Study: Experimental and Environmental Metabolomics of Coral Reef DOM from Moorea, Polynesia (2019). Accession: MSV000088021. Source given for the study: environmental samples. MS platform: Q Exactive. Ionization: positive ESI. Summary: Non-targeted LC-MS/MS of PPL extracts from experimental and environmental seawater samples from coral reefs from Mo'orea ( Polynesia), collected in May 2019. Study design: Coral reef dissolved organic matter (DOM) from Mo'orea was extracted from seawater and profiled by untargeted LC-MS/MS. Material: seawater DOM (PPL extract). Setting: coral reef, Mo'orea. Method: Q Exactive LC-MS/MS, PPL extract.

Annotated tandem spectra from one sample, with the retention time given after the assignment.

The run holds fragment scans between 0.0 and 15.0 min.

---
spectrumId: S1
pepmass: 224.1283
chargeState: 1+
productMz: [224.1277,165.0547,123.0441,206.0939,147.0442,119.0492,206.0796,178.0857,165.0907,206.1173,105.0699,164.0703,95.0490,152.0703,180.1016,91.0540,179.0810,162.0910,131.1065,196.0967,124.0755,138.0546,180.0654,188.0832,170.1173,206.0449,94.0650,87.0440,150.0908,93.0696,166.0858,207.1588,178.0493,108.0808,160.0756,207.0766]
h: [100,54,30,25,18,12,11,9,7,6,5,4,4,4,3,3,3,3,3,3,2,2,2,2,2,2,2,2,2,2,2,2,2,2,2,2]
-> Composition C12H18NO3+; not identified further. Observed at 0.98 min.

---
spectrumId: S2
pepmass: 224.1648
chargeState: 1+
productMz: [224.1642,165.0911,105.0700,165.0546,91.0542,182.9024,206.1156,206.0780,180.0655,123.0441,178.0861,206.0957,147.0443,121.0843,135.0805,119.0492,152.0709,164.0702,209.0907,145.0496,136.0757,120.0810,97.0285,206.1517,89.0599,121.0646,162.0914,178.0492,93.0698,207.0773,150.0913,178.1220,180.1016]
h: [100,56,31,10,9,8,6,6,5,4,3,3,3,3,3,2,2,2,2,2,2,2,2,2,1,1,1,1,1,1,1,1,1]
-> Main product ions: 165.0911 C10H13O2+, 105.0700 C8H9+, 91.0542 C7H7+. Composition C13H22NO2+; not identified further. Observed at 0.71 min.

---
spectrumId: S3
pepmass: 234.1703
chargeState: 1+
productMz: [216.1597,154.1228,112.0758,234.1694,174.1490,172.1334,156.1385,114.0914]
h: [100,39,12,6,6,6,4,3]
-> Main product ions: 216.1597 C11H22NO3+, 174.1490 C9H20NO2+, 154.1228 C9H16NO+, 112.0758 C6H10NO+. Ion C11H24NO4+, likely [M+H]+ of C11H23NO4; structure open. Observed at 0.95 min.

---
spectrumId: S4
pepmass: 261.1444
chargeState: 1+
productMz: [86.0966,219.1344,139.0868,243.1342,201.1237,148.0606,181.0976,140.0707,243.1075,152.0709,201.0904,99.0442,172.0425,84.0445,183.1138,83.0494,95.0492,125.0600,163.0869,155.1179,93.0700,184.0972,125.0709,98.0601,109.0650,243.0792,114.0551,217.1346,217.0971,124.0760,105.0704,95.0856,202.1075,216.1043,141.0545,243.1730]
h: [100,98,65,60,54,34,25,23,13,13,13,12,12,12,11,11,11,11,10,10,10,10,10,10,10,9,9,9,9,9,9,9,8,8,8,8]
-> Ion C11H21N2O5+, likely [M+H]+ of C11H20N2O5; structure open. Likely class: Carboxylic acids and derivatives. Observed at 1.00 min.

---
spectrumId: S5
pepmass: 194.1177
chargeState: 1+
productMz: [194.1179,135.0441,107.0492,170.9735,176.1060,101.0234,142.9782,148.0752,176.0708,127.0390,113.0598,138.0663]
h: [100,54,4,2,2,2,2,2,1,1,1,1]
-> Composition C11H16NO2+; not identified further. Observed at 0.96 min.

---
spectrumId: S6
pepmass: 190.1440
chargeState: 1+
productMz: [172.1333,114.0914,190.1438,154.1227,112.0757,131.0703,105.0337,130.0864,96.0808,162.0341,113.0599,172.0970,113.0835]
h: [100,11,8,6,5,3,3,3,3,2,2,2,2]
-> Ion C9H20NO3+, likely [M+H]+ of C9H19NO3; structure open. Observed at 0.90 min.

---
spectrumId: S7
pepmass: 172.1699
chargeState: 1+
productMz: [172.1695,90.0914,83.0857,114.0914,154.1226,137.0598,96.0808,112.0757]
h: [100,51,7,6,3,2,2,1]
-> Peaks explained: 114.0914 C6H12NO+, 90.0914 C4H12NO+, 83.0857 C6H11+. Ion C10H22NO+, likely [M+H]+ of C10H21NO; structure open. Observed at 0.68 min.

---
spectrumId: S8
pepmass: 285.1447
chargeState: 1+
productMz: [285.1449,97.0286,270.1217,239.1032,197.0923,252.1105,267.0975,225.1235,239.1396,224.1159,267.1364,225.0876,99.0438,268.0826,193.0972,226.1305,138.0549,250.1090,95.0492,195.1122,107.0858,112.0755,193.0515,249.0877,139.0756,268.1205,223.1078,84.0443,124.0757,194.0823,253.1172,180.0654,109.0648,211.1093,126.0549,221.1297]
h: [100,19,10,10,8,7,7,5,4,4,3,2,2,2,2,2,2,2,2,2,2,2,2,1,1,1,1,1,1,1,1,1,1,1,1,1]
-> Fragment formulas: 239.1032 C11H15N2O4+, 197.0923 C9H13N2O3+, 97.0286 C5H5O2+. Ion C13H21N2O5+, likely [M+H]+ of C13H20N2O5; structure open. Likely class: Carboxylic acids and derivatives. Observed at 0.92 min.
Ranked candidates for C13H20N2O5 [M+H]+: Palythene, CC=CNC1=C(OC)C(=NCC(=O)O)CC(O)(CO)C1, p=0.30; none of these, p=0.70

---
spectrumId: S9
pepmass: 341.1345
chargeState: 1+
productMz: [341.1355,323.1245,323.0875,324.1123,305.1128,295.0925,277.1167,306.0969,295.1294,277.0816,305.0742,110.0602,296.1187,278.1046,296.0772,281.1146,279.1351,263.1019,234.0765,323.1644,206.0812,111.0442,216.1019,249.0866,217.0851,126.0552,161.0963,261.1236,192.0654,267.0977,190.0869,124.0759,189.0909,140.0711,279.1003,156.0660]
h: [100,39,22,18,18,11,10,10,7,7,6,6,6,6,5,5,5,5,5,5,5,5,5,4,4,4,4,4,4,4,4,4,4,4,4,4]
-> Fragments: 323.1245 C15H19N2O6+, 306.0969 C15H16NO6+, 305.1128 C15H17N2O5+, 295.0925 C13H15N2O6+. Composition C15H21N2O7+; not identified further. Observed at 1.07 min.

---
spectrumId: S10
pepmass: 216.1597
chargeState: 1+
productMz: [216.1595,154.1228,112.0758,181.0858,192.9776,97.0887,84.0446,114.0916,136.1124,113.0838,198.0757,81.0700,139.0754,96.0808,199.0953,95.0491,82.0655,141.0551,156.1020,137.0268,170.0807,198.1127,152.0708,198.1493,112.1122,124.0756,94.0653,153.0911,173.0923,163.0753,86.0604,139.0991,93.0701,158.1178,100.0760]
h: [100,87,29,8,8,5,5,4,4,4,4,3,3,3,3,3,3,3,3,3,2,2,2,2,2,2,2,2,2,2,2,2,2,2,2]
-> Composition C11H22NO3+; not identified further. Observed at 0.93 min.

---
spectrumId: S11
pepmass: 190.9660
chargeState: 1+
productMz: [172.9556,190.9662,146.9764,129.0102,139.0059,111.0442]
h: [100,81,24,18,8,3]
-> Main product ions: 172.9556 C7H3Cl2O+, 146.9764 C6H5Cl2+. Ion C7H5Cl2O2+, likely [M+H]+ of C7H4Cl2O2; structure open. Likely class: Benzene and substituted derivatives. Observed at 0.22 min.
Ranked candidates for C7H4Cl2O2 [M+H]+: 2,4-Dichlorobenzoic acid, O=C(O)c1ccc(Cl)cc1Cl, p=0.30; 2,6-dichlorobenzoic acid, O=C(O)c1c(Cl)cccc1Cl, p=0.10; 2,5-dichlorobenzoic acid, O=C(O)c1cc(Cl)ccc1Cl, p=0.09; 3,4-dichlorobenzoic acid, O=C(O)c1ccc(Cl)c(Cl)c1, p=0.05; 2,3-dichlorobenzoic acid, O=C(O)c1cccc(Cl)c1Cl, p=0.05; none of these, p=0.41

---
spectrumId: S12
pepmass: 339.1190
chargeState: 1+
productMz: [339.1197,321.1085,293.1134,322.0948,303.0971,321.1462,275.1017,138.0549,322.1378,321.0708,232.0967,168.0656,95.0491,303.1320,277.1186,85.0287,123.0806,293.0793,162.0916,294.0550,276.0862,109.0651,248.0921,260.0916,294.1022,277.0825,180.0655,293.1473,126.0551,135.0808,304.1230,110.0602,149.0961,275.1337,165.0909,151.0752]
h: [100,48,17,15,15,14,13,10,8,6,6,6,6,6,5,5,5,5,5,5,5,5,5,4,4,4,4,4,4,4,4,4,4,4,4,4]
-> Composition C15H19N2O7+; not identified further. Observed at 0.96 min.

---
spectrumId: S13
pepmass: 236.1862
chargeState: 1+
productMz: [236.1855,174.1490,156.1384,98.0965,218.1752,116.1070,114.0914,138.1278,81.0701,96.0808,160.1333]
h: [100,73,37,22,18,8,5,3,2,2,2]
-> Ion C11H26NO4+, likely [M+H]+ of C11H25NO4; structure open. Observed at 0.66 min.
Ranked candidates for C11H25NO4 [M+H]+: CC(O)CN(CC(C)O)CC(C)OCCO, p=0.38; none of these, p=0.62

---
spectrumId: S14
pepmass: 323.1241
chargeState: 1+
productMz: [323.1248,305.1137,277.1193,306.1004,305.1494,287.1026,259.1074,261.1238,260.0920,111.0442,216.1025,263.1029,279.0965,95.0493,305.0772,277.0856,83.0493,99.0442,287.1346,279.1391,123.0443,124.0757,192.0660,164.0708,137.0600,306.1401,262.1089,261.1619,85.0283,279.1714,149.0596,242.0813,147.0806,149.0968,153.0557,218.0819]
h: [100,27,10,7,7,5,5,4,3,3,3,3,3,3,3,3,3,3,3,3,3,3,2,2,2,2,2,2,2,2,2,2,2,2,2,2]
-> Composition C15H19N2O6+; not identified further. Observed at 1.04 min.

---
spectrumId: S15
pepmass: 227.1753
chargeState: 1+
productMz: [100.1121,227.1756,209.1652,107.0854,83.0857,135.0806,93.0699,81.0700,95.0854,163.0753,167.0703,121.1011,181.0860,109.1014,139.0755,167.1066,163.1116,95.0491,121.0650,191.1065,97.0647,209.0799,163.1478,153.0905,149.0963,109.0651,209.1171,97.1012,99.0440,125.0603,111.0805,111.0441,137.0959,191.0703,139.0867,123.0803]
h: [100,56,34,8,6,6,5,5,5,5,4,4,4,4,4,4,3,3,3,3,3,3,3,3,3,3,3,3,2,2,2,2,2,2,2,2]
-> Composition C12H23N2O2+; not identified further. Observed at 0.18 min.

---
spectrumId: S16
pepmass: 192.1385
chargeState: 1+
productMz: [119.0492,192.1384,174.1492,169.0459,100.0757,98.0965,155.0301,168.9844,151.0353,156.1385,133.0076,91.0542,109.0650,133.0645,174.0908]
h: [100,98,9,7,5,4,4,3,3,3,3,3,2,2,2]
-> Composition C12H18NO+; not identified further. Likely class: Benzene and substituted derivatives. Observed at 0.77 min.

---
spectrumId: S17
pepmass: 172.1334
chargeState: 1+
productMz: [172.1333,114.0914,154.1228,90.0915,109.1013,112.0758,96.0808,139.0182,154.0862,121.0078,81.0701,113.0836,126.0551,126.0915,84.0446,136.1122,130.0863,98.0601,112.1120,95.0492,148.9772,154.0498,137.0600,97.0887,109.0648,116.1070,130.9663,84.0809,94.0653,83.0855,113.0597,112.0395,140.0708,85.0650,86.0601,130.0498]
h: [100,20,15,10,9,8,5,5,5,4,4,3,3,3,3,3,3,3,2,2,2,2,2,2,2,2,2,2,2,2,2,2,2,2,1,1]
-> Composition C9H18NO2+; not identified further. Possibly formed in the source. Observed at 0.90 min.

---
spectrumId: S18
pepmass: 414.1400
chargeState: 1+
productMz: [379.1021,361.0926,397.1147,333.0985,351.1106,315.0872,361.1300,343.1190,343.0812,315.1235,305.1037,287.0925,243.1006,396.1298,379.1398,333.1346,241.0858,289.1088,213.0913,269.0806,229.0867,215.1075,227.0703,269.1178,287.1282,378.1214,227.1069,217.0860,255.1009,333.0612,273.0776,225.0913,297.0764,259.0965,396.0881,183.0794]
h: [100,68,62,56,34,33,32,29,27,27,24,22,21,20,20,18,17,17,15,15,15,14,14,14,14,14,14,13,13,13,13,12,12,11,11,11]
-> Fragment formulas: 396.1298 C18H22NO9+, 379.1021 C18H19O9+, 361.0926 C18H17O8+, 343.0812 C18H15O7+, 315.0872 C17H15O6+, 287.0925 C16H15O5+. Composition C18H24NO10+; not identified further. Observed at 0.74 min.
